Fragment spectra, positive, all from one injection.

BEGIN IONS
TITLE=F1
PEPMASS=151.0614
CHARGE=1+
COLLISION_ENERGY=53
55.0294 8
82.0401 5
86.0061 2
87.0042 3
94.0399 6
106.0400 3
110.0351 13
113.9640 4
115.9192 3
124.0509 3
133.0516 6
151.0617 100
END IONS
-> Composition C6H7N4O+; not identified further. Estimated probability 1.00. Observed at 1600 s.
Assigned peaks: 55.0294: C2H3N2+ (C4H4N2O lost); 82.0401: C3H4N3+ (C3H3NO lost); 94.0399: C4H4N3+ (C2H3NO lost); 106.0400: C5H4N3+ (CH3NO lost); 110.0351: C4H4N3O+ (C2H3N lost); 124.0509: C5H6N3O+ (HCN lost); 133.0516: C6H5N4+ (H2O lost); 151.0617: C6H7N4O+ (precursor)

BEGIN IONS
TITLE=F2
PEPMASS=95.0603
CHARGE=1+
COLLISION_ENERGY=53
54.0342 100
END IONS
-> Composition C5H7N2+; not identified further. Estimated probability 1.00. Observed at 1607 s.
Assigned peaks: 54.0342: C3H4N+ (C2H3N lost)

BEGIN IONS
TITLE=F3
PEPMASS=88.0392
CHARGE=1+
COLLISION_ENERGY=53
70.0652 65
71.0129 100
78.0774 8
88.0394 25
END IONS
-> Composition C3H6NO2+; not identified further. Estimated probability 1.00. Observed at 1601 s.
Assigned peaks: 71.0129: C3H3O2+ (NH3 lost); 88.0394: C3H6NO2+ (precursor)

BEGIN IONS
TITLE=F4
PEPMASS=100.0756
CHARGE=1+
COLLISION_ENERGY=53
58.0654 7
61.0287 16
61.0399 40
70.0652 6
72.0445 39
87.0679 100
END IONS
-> Composition C5H10NO+; not identified further. Estimated probability 0.90. Observed at 1610 s.
Assigned peaks: 58.0654: C3H8N+ (C2H2O lost); 70.0652: C4H8N+ (CH2O lost); 72.0445: C3H6NO+ (C2H4 lost)

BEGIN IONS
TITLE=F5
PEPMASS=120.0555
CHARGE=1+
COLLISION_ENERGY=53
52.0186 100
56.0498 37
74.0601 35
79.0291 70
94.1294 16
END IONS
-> Composition C6H6N3+; not identified further. Estimated probability 0.99. Observed at 1604 s.
Assigned peaks: 52.0186: C3H2N+ (C3H4N2 lost); 79.0291: C4H3N2+ (C2H3N lost)

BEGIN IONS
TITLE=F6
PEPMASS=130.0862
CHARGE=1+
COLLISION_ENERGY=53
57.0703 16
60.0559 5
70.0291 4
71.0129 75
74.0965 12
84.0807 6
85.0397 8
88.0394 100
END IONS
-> C6H12NO2+; most likely C6H11NO2 as [M+H]+. No structure assigned. Estimated probability 0.95. Observed at 1600 s.
Possible structures for C6H11NO2 [M+H]+ (probability): CC(C)NC(=O)C=CO (in silico), p=0.09; 3-propoxyprop-2-enamide, CCCOC=CC(N)=O, p=0.03; 3-hydroxy-N-propylprop-2-enamide, CCCNC(=O)C=CO, p=0.03; not listed, p=0.85
Assigned peaks: 57.0703: C4H9+ (C2H3NO2 lost); 70.0291: C3H4NO+ (C3H8O lost); 71.0129: C3H3O2+ (C3H9N lost); 74.0965: C4H12N+ (C2O2 lost); 84.0807: C5H10N+ (CH2O2 lost); 88.0394: C3H6NO2+ (C3H6 lost)

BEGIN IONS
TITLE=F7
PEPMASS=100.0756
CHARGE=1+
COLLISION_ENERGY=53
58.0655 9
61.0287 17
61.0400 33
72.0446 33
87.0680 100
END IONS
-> Composition C5H10NO+; not identified further. Estimated probability 0.90. Observed at 1607 s.
Assigned peaks: 58.0655: C3H8N+ (C2H2O lost); 72.0446: C3H6NO+ (C2H4 lost)

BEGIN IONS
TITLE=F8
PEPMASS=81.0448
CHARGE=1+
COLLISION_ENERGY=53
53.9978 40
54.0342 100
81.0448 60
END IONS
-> C4H5N2+; most likely C4H4N2 as [M+H]+. No structure assigned. Estimated probability 0.90. Observed at 1606 s.
Possible structures for C4H4N2 [M+H]+ (probability): Pyrimidine, c1cncnc1, p=0.30; Pyrazine, c1cnccn1, p=0.17; Succinonitrile, N#CCCC#N, p=0.09; Pyridazine, c1ccnnc1, p=0.08; cyclobut-3-ene-1,2-diimine, N=c1ccc1=N, p=0.06; not listed, p=0.30
Assigned peaks: 54.0342: C3H4N+ (HCN lost); 81.0448: C4H5N2+ (precursor)

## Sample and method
Acquired on: Thermo Q Exactive Orbitrap
Sample metadata: run type: pooled QC; chromatography: HILIC; Merck SeQuant ZIC-HILIC (150 x 2.1 mm, 5 µm); treatment group: Quality Control; sample source: Quality Control
Title: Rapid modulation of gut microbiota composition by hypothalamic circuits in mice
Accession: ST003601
